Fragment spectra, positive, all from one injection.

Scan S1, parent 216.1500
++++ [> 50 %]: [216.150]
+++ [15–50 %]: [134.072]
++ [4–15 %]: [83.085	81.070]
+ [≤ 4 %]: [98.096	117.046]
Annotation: Ion C12H23ClN+, likely [M+H]+ of C12H22ClN; structure open. RT 235 s.
Peaks:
- 216.150 precursor
- 134.072 C6H13ClN+
- 98.096 C6H12N+
- 83.085 C6H11+
- 81.070 C6H9+
Possible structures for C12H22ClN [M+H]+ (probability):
- 2-chloro-N-cyclohexylcyclohexan-1-amine, ClC1CCCCC1NC1CCCCC1 (36%)
- 4-chloro-N-cyclohexylcyclohexan-1-amine, ClC1CCC(NC2CCCCC2)CC1 (6%)
- N-[(3-chlorocyclopentyl)methyl]cyclohexanamine, ClC1CCC(CNC2CCCCC2)C1 (5%)
- N-[(2-chlorocyclopentyl)methyl]cyclohexanamine, ClC1CCCC1CNC1CCCCC1 (4%)
- other (49%)

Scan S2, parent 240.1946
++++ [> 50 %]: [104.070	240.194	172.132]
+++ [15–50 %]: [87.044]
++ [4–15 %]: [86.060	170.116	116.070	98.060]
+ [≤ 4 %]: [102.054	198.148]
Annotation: Ion C14H26NO2+, likely [M+H]+ of C14H25NO2; structure open. RT 237 s.
Peaks:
- 240.194 precursor
- 172.132 C9H18NO2+
- 170.116 C9H16NO2+
- 116.070 C5H10NO2+
- 104.070 C4H10NO2+
- 98.060 C5H8NO+
- 87.044 C4H7O2+
- 86.060 C4H8NO+
Possible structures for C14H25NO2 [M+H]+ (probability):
- CC(C)=CCN(CC=C(C)C)CCCC(=O)O (in silico) (11%)
- other (89%)

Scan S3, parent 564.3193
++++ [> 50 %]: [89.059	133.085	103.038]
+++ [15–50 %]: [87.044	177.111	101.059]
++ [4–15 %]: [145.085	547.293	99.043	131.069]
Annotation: Ion C23H50NO14+, likely [M+NH4]+ of C23H46O14; structure open. Class: Glycerolipids. RT 238 s.
Peaks:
- 547.293 C23H47O14+
- 177.111 C8H17O4+
- 145.085 C7H13O3+
- 133.085 C6H13O3+
- 131.069 C6H11O3+
- 103.038 C4H7O3+
- 101.059 C5H9O2+
- 99.043 C5H7O2+
- 89.059 C4H9O2+
- 87.044 C4H7O2+

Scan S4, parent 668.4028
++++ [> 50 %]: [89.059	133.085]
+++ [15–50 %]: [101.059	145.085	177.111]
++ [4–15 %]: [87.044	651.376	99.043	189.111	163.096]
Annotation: Ion C28H62NO16+, likely [M+NH4]+ of C28H58O16; structure open. RT 239 s.
Peaks:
- 651.376 C28H59O16+
- 189.111 C9H17O4+
- 177.111 C8H17O4+
- 163.096 C7H15O4+
- 145.085 C7H13O3+
- 133.085 C6H13O3+
- 101.059 C5H9O2+
- 99.043 C5H7O2+
- 89.059 C4H9O2+
- 87.044 C4H7O2+

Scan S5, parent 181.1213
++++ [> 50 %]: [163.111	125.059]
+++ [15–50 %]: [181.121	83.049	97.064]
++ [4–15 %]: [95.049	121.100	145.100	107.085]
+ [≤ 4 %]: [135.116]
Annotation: Ion C11H17O2+, likely [M+H]+ of C11H16O2; structure open. RT 239 s.
Peaks:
- 181.121 precursor
- 163.111 C11H15O+
- 145.100 C11H13+
- 125.059 C7H9O2+
- 121.100 C9H13+
- 107.085 C8H11+
- 97.064 C6H9O+
- 95.049 C6H7O+
- 83.049 C5H7O+
Possible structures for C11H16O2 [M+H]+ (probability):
- 3-methyl-1-(7-oxabicyclo[2.2.1]heptan-2-yl)but-2-en-1-one, CC(C)=CC(=O)C1CC2CCC1O2 (10%)
- 2,2-dimethyl-5,6,7,8-tetrahydro-3H-chromen-4-one, CC1(C)CC(=O)C2=C(CCCC2)O1 (6%)
- CC(C)=CC(=O)CC1CCCC1=O (in silico) (3%)
- other (81%)

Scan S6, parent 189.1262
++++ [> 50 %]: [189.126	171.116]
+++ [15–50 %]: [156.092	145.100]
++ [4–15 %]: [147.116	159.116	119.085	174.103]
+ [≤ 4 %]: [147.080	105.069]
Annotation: Composition C13H17O+; not identified further. RT 240 s.
Peaks:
- 189.126 precursor
- 171.116 C13H15+
- 159.116 C12H15+
- 156.092 C12H12+•
- 147.116 C11H15+
- 147.080 C10H11O+
- 145.100 C11H13+
- 119.085 C9H11+
- 105.069 C8H9+

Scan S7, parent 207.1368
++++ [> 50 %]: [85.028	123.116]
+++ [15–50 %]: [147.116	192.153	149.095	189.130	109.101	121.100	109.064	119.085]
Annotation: Composition C13H19O2+; not identified further. RT 241 s.
Peaks:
- 149.095 C10H13O+
- 147.116 C11H15+
- 123.116 C9H15+
- 121.100 C9H13+
- 119.085 C9H11+
- 109.101 C8H13+
- 109.064 C7H9O+
- 85.028 C4H5O2+

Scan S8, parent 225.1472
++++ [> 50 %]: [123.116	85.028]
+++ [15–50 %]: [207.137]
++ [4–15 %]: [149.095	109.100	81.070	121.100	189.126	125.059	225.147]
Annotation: Composition C13H21O3+; not identified further. RT 241 s.
Peaks:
- 225.147 precursor
- 207.137 C13H19O2+
- 189.126 C13H17O+
- 149.095 C10H13O+
- 125.059 C7H9O2+
- 123.116 C9H15+
- 121.100 C9H13+
- 109.100 C8H13+
- 85.028 C4H5O2+
- 81.070 C6H9+

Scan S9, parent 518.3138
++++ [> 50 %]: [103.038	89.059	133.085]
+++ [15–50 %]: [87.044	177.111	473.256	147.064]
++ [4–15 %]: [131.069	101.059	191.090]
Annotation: Ion C22H48NO12+, likely [M+NH4]+ of C22H44O12; structure open. Class: Carboxylic acids and derivatives. RT 242 s.
Peaks:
- 473.256 C20H41O12+
- 191.090 C8H15O5+
- 177.111 C8H17O4+
- 147.064 C6H11O4+
- 133.085 C6H13O3+
- 131.069 C6H11O3+
- 103.038 C4H7O3+
- 101.059 C5H9O2+
- 89.059 C4H9O2+
- 87.044 C4H7O2+
Possible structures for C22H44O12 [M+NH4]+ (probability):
- CCOC(=O)COCCOCCOCCOCCOCCOCCOCCOCCOCCO (in silico) (20%)
- COC(=O)CCOCCOCCOCCOCCOCCOCCOCCOCCOCCO (3%)
- other (77%)

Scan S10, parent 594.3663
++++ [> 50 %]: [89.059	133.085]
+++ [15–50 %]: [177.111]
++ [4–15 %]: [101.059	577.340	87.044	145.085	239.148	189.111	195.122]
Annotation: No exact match. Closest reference: dodecaethylene glycol, OCCOCCOCCOCCOCCOCCOCCOCCOCCOCCOCCOCCO ([M+NH4]+ 564.3590), shifted by +30.0106 (+CH2O). So [M+NH4]+ of C25H52O14. Treat the relationship as a lead only. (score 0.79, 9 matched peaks). RT 243 s.
Peaks:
- 577.340 C25H53O14+
- 177.111 C8H17O4+
- 133.085 C6H13O3+
- 89.059 C4H9O2+
- 87.044 C4H7O2+

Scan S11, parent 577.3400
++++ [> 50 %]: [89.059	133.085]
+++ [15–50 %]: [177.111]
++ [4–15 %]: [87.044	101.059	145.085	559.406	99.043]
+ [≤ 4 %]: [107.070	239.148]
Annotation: Ion C25H53O14+, likely [M+H]+ of C25H52O14; structure open. RT 244 s.
Peaks:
- 177.111 C8H17O4+
- 145.085 C7H13O3+
- 133.085 C6H13O3+
- 101.059 C5H9O2+
- 99.043 C5H7O2+
- 89.059 C4H9O2+
- 87.044 C4H7O2+

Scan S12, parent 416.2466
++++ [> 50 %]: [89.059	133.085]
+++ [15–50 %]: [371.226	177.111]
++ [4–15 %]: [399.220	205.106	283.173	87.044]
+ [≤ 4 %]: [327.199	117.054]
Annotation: Ion C17H38NO10+, likely [M+NH4]+ of C17H34O10; structure open. RT 245 s.
Peaks:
- 399.220 C17H35O10+
- 371.226 C16H35O9+
- 283.173 C12H27O7+
- 205.106 C9H17O5+
- 177.111 C8H17O4+
- 133.085 C6H13O3+
- 89.059 C4H9O2+
- 87.044 C4H7O2+
Possible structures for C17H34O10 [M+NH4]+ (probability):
- O=COCCOCCOCCOCCOCCOCCOCCOCCO (in silico) (20%)
- other (80%)

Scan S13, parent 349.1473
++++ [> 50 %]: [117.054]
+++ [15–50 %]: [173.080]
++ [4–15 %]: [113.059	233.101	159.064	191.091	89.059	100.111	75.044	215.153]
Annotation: Best ion formula, uncertain: C15H25O9+. RT 246 s.
Peaks:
- 233.101 C10H17O6+
- 191.091 C8H15O5+
- 173.080 C8H13O4+
- 159.064 C7H11O4+
- 117.054 C5H9O3+
- 113.059 C6H9O2+
- 89.059 C4H9O2+
- 75.044 C3H7O2+
Possible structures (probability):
- CC(=O)OCC(O)COCC(COCC(O)COC(C)=O)OC(C)=O as [M+H-H2O]+ (17%)
- O=C(O)CCCC1OC(CCCC(=O)O)OC(CCCC(=O)O)O1 as [M+H]+ (5%)
- other (78%)

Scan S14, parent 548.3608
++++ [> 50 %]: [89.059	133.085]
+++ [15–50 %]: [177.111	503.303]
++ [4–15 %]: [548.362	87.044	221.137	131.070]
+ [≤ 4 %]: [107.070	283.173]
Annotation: Ion C24H54NO12+, likely [M+NH4]+ of C24H50O12; structure open. Class: Organooxygen compounds. RT 247 s.
Peaks:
- 548.362 precursor
- 503.303 C22H47O12+
- 221.137 C10H21O5+
- 177.111 C8H17O4+
- 133.085 C6H13O3+
- 131.070 C6H11O3+
- 89.059 C4H9O2+
- 87.044 C4H7O2+
Possible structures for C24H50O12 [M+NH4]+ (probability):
- CCOCCOCCOCCOCCOCCOCCOCCOCCOCCOCCOCCO (in silico) (13%)
- other (87%)

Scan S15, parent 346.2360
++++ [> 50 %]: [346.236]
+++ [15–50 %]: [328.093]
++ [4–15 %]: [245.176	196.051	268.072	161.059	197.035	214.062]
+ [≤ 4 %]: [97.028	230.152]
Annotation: No confident match or formula. RT 250 s.

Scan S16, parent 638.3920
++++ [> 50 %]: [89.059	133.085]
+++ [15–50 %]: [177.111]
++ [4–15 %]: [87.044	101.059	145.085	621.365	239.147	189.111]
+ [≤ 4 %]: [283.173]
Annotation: Ion C27H60NO15+, likely [M+NH4]+ of C27H56O15; structure open. Class: Glycerolipids. RT 252 s.
Peaks:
- 621.365 C27H57O15+
- 239.147 C10H23O6+
- 189.111 C9H17O4+
- 177.111 C8H17O4+
- 145.085 C7H13O3+
- 133.085 C6H13O3+
- 101.059 C5H9O2+
- 89.059 C4H9O2+
- 87.044 C4H7O2+
Possible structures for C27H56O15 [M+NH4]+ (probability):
- OCCOCCOCCOCCOCCOCCOCCOCCOCCOCCOCCOCOCCOCCO (11%)
- OCCOCCOCCOCCOCCOCCOCC(O)COCCOCCOCCOCCOCCOCCO (in silico) (10%)
- other (79%)

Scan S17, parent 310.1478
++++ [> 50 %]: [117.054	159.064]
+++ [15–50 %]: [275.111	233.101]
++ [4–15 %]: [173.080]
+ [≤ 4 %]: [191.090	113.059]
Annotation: Composition C12H24NO8+; not identified further. Class: Glycerolipids. RT 254 s.
Peaks:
- 275.111 C12H19O7+
- 233.101 C10H17O6+
- 173.080 C8H13O4+
- 159.064 C7H11O4+
- 117.054 C5H9O3+

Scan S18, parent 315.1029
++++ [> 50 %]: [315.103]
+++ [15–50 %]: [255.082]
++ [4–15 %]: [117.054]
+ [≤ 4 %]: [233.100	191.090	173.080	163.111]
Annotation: Ion C12H20NaO8+, likely [M+Na]+ of C12H20O8; structure open. Class: Glycerolipids. RT 257 s.
Peaks:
- 315.103 precursor
- 255.082 C10H16NaO6+
- 233.100 C10H17O6+
- 117.054 C5H9O3+
Possible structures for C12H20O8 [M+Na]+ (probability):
- [3-(2,3-diacetyloxypropoxy)-2-hydroxypropyl] acetate, CC(=O)OCC(O)COCC(COC(C)=O)OC(C)=O (33%)
- CC(=O)OCC(COCC(CO)OC(C)=O)OC(C)=O (16%)
- [2-(2,3-diacetyloxypropoxy)-3-hydroxypropyl] acetate, CC(=O)OCC(CO)OCC(COC(C)=O)OC(C)=O (9%)
- [3-acetyloxy-2-(2-acetyloxy-1-methoxyethoxy)propyl] acetate, COC(COC(C)=O)OC(COC(C)=O)COC(C)=O (3%)
- other (39%)

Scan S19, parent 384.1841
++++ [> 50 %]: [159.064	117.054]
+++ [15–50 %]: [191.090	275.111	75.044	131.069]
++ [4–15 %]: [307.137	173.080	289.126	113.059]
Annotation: Ion C15H30NO10+, likely [M+NH4]+ of C15H26O10; structure open. Class: Glycerolipids. RT 257 s.
Peaks:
- 307.137 C13H23O8+
- 289.126 C13H21O7+
- 275.111 C12H19O7+
- 191.090 C8H15O5+
- 173.080 C8H13O4+
- 159.064 C7H11O4+
- 131.069 C6H11O3+
- 117.054 C5H9O3+
- 113.059 C6H9O2+
- 75.044 C3H7O2+
Possible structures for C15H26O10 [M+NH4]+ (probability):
- CC(=O)OCC(COCC(COCC(O)CO)OC(C)=O)OC(C)=O (in silico) (7%)
- CC(=O)OCC(O)COCC(COCC(O)COC(C)=O)OC(C)=O (5%)
- other (88%)

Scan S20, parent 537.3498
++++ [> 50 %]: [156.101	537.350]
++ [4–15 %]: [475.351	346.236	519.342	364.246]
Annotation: Best ion formula, uncertain: C29H49N2O7+. RT 259 s.
Peaks:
- 537.350 precursor
- 475.351 C28H47N2O4+
- 364.246 C21H34NO4+
- 346.236 C21H32NO3+
- 156.101 C8H14NO2+

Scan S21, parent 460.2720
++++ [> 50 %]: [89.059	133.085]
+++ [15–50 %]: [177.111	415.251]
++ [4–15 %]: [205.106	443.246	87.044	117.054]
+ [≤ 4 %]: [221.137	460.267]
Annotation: Ion C19H42NO11+, likely [M+NH4]+ of C19H38O11; structure open. Class: Carboxylic acids and derivatives. RT 260 s.
Peaks:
- 460.267 precursor
- 443.246 C19H39O11+
- 415.251 C18H39O10+
- 205.106 C9H17O5+
- 177.111 C8H17O4+
- 133.085 C6H13O3+
- 117.054 C5H9O3+
- 89.059 C4H9O2+
- 87.044 C4H7O2+
Possible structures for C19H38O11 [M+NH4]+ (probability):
- O=COCCOCCOCCOCCOCCOCCOCCOCCOCCO (in silico) (18%)
- O=C(O)CCOCCOCCOCCOCCOCCOCCOCCOCCO (12%)
- other (70%)

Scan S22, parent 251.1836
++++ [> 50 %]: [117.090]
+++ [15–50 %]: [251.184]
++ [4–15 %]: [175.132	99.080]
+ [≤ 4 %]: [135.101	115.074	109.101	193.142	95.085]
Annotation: Ion C12H27O5+, likely [M+H]+ of C12H26O5; structure open. Class: Organooxygen compounds. RT 262 s.
Peaks:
- 251.184 precursor
- 175.132 C9H19O3+
- 117.090 C6H13O2+
- 99.080 C6H11O+
Possible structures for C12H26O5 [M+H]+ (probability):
- CC(O)COCC(C)OC(C)COCC(C)O (29%)
- Tetrapropylene glycol, CC(O)COC(C)COC(C)COC(C)CO (18%)
- CC(O)COC(C)COCC(C)OCC(C)O (17%)
- 1-[2-[2-(2-hydroxypropoxy)propoxy]propoxy]propan-2-ol, CC(O)COCC(C)OCC(C)OCC(C)O (9%)
- 3-[3-[3-(3-hydroxypropoxy)propoxy]propoxy]propan-1-ol, OCCCOCCCOCCCOCCCO (9%)
- other (18%)

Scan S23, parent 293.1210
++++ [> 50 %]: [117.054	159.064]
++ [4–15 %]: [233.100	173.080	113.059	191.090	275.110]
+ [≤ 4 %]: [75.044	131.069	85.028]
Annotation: Ion C12H21O8+, likely [M+H]+ of C12H20O8; structure open. Class: Glycerolipids. RT 262 s.
Peaks:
- 275.110 C12H19O7+
- 233.100 C10H17O6+
- 191.090 C8H15O5+
- 173.080 C8H13O4+
- 159.064 C7H11O4+
- 117.054 C5H9O3+
- 113.059 C6H9O2+
Possible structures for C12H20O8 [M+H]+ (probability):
- [3-(2,3-diacetyloxypropoxy)-2-hydroxypropyl] acetate, CC(=O)OCC(O)COCC(COC(C)=O)OC(C)=O (18%)
- CC(=O)OCC(COCC(CO)OC(C)=O)OC(C)=O (15%)
- [2-(2,3-diacetyloxypropoxy)-3-hydroxypropyl] acetate, CC(=O)OCC(CO)OCC(COC(C)=O)OC(C)=O (10%)
- other (57%)

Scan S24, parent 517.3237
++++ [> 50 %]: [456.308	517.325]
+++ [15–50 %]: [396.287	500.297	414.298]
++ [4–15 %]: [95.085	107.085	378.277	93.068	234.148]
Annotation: Composition C29H45N2O6+; not identified further. RT 263 s.
Peaks:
- 517.325 precursor
- 500.297 C29H42NO6+
- 456.308 C28H42NO4+
- 414.298 C26H40NO3+
- 396.287 C26H38NO2+
- 378.277 C26H36NO+
- 234.148 C14H20NO2+
- 107.085 C8H11+
- 95.085 C7H11+
- 93.068 C7H9+

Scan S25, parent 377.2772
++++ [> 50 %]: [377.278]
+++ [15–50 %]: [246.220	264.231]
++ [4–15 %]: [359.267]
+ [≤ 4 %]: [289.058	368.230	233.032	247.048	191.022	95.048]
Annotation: Composition C22H37N2O3+; not identified further. RT 264 s.
Peaks:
- 377.278 precursor
- 359.267 C22H35N2O2+
- 264.231 C17H30NO+
- 246.220 C17H28N+

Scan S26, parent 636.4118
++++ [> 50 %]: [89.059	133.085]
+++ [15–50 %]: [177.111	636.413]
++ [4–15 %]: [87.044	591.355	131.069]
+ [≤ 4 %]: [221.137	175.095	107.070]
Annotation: Ion C28H62NO14+, likely [M+NH4]+ of C28H58O14; structure open. RT 265 s.
Peaks:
- 636.413 precursor
- 591.355 C26H55O14+
- 177.111 C8H17O4+
- 133.085 C6H13O3+
- 131.069 C6H11O3+
- 89.059 C4H9O2+
- 87.044 C4H7O2+
Possible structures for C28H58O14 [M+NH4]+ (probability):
- CCOCCOCCOCCOCCOCCOCCOCCOCCOCCOCCOCCOCCOCCO (19%)
- OCCOCCOCCOCCOCCOCCOCCCCOCCOCCOCCOCCOCCOCCO (in silico) (13%)
- other (68%)

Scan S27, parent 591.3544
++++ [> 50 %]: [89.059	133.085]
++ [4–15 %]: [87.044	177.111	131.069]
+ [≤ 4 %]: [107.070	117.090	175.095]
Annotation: [M+H]+ of HO-PEG13-OH (C26H54O14); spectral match. OCCOCCOCCOCCOCCOCCOCCOCCOCCOCCOCCOCCOCCO. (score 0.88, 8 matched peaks). RT 267 s.
Peaks:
- 177.111 C8H17O4+
- 175.095 C8H15O4+
- 133.085 C6H13O3+
- 131.069 C6H11O3+
- 117.090 C6H13O2+
- 89.059 C4H9O2+
- 87.044 C4H7O2+

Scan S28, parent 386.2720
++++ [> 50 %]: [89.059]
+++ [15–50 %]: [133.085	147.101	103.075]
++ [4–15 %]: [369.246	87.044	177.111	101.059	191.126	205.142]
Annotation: Ion C17H40NO8+, likely [M+NH4]+ of C17H36O8; structure open. Class: Organooxygen compounds. RT 269 s.
Peaks:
- 369.246 C17H37O8+
- 205.142 C10H21O4+
- 191.126 C9H19O4+
- 177.111 C8H17O4+
- 147.101 C7H15O3+
- 133.085 C6H13O3+
- 103.075 C5H11O2+
- 101.059 C5H9O2+
- 89.059 C4H9O2+
- 87.044 C4H7O2+

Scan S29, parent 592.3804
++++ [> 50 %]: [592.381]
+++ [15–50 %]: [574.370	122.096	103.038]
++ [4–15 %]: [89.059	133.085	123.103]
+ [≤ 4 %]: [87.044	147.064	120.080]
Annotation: Composition C33H54NO8+; not identified further. RT 272 s.
Peaks:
- 592.381 precursor
- 574.370 C33H52NO7+
- 147.064 C6H11O4+
- 122.096 C8H12N+
- 120.080 C8H10N+
- 103.038 C4H7O3+
- 87.044 C4H7O2+

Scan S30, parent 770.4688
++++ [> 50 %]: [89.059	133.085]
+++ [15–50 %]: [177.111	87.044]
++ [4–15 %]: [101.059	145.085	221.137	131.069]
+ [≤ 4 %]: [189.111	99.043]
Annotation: Ion C33H72NO18+, likely [M+NH4]+ of C33H68O18; structure open. RT 275 s.
Peaks:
- 221.137 C10H21O5+
- 177.111 C8H17O4+
- 145.085 C7H13O3+
- 133.085 C6H13O3+
- 131.069 C6H11O3+
- 101.059 C5H9O2+
- 89.059 C4H9O2+
- 87.044 C4H7O2+
Possible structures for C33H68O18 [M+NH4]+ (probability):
- OCCOCCOCCOCCOCCOCC(COCCOCCOCCOCCOCCO)OCCOCCOCCOCCOCCO (13%)
- other (87%)

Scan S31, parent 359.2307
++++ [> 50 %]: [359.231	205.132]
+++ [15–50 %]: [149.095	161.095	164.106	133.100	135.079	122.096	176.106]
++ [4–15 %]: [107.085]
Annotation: Composition C21H31N2O3+; not identified further. RT 279 s.
Peaks:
- 359.231 precursor
- 205.132 C12H17N2O+
- 176.106 C11H14NO+
- 164.106 C10H14NO+
- 161.095 C11H13O+
- 149.095 C10H13O+
- 135.079 C9H11O+
- 133.100 C10H13+
- 122.096 C8H12N+
- 107.085 C8H11+

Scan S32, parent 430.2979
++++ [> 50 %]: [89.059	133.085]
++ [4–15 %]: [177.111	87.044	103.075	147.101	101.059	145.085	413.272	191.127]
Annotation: Ion C19H44NO9+, likely [M+NH4]+ of C19H40O9; structure open. RT 280 s.
Peaks:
- 413.272 C19H41O9+
- 191.127 C9H19O4+
- 177.111 C8H17O4+
- 147.101 C7H15O3+
- 145.085 C7H13O3+
- 133.085 C6H13O3+
- 103.075 C5H11O2+
- 101.059 C5H9O2+
- 89.059 C4H9O2+
- 87.044 C4H7O2+

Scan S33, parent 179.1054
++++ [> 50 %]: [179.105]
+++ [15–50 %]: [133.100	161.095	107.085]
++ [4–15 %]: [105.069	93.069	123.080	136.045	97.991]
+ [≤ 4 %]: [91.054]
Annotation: Composition C11H15O2+; not identified further. RT 281 s.
Peaks:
- 179.105 precursor
- 161.095 C11H13O+
- 133.100 C10H13+
- 123.080 C8H11O+
- 107.085 C8H11+
- 105.069 C8H9+
- 93.069 C7H9+
- 91.054 C7H7+

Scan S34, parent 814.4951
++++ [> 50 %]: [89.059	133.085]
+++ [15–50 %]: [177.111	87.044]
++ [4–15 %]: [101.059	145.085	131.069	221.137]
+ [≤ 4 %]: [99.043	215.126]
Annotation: Ion C35H76NO19+, likely [M+NH4]+ of C35H72O19; structure open. RT 282 s.
Peaks:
- 221.137 C10H21O5+
- 177.111 C8H17O4+
- 145.085 C7H13O3+
- 133.085 C6H13O3+
- 131.069 C6H11O3+
- 101.059 C5H9O2+
- 89.059 C4H9O2+
- 87.044 C4H7O2+
Possible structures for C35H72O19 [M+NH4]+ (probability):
- OCCOCCOCCOCCOCCOCCOCCOCCOCCOCCOCCOCCOCCOCCOCCOCCOCC(O)CO (in silico) (8%)
- OCCOCCOCCOCCOCC(COCCOCCOCCO)(COCCOCCOCCOCCO)COCCOCCOCCOCCO (5%)
- other (87%)

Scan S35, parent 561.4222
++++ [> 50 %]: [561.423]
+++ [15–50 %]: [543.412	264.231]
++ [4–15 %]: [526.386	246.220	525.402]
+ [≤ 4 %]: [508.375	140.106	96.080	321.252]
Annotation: Composition C33H57N2O5+; not identified further. RT 287 s.
Peaks:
- 561.423 precursor
- 543.412 C33H55N2O4+
- 526.386 C33H52NO4+
- 525.402 C33H53N2O3+
- 508.375 C33H50NO3+
- 321.252 C19H33N2O2+
- 264.231 C17H30NO+
- 246.220 C17H28N+
- 140.106 C8H14NO+
- 96.080 C6H10N+

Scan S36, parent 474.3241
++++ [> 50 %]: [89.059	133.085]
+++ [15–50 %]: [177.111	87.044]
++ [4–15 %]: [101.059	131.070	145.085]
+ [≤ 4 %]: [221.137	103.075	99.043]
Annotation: Ion C21H48NO10+, likely [M+NH4]+ of C21H44O10; structure open. RT 293 s.
Peaks:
- 177.111 C8H17O4+
- 145.085 C7H13O3+
- 133.085 C6H13O3+
- 131.070 C6H11O3+
- 101.059 C5H9O2+
- 89.059 C4H9O2+
- 87.044 C4H7O2+
Possible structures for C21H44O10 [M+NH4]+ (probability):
- CCOCCOCCOCCOCCOCCOCCOCCOCCOCCOC (12%)
- other (88%)

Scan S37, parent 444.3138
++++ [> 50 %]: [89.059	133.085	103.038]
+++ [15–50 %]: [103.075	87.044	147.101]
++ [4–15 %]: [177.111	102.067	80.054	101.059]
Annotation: Ion C20H46NO9+, likely [M+NH4]+ of C20H42O9; structure open. Class: Organooxygen compounds. RT 313 s.
Peaks:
- 177.111 C8H17O4+
- 147.101 C7H15O3+
- 133.085 C6H13O3+
- 103.075 C5H11O2+
- 103.038 C4H7O3+
- 101.059 C5H9O2+
- 89.059 C4H9O2+
- 87.044 C4H7O2+
Possible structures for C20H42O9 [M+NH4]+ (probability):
- CC(O)COC(C)COC(C)COC(C)COCCOCCOCCOCCO (in silico) (12%)
- CC(CO)OCC(C)OCC(C)OCC(C)OCCOCCOCCOCCO (in silico) (9%)
- other (79%)

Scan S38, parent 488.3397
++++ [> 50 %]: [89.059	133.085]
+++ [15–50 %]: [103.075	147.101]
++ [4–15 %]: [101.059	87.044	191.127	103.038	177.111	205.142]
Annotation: Ion C22H50NO10+, likely [M+NH4]+ of C22H46O10; structure open. Class: Organooxygen compounds. RT 319 s.
Peaks:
- 205.142 C10H21O4+
- 191.127 C9H19O4+
- 177.111 C8H17O4+
- 147.101 C7H15O3+
- 133.085 C6H13O3+
- 103.075 C5H11O2+
- 103.038 C4H7O3+
- 101.059 C5H9O2+
- 89.059 C4H9O2+
- 87.044 C4H7O2+
Possible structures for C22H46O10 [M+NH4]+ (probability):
- CCCOCCOCCOCCOCCOCCOCCOCCOCCOCCOC (28%)
- COCCOCCOCCOCCOCCOCCOCCOCCOCCOC(C)C (11%)
- other (61%)

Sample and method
Source given for the study: environmental samples
Instrument: Q Exactive
Preparation in this study: PPL solid-phase extraction of seawater and aerosol samples, methanol elution, LC-MS on Q Exactive.
Time: bloom 2B
Extract: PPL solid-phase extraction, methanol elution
Dataset: IIN - MART2018 Sea Spray Aerosol
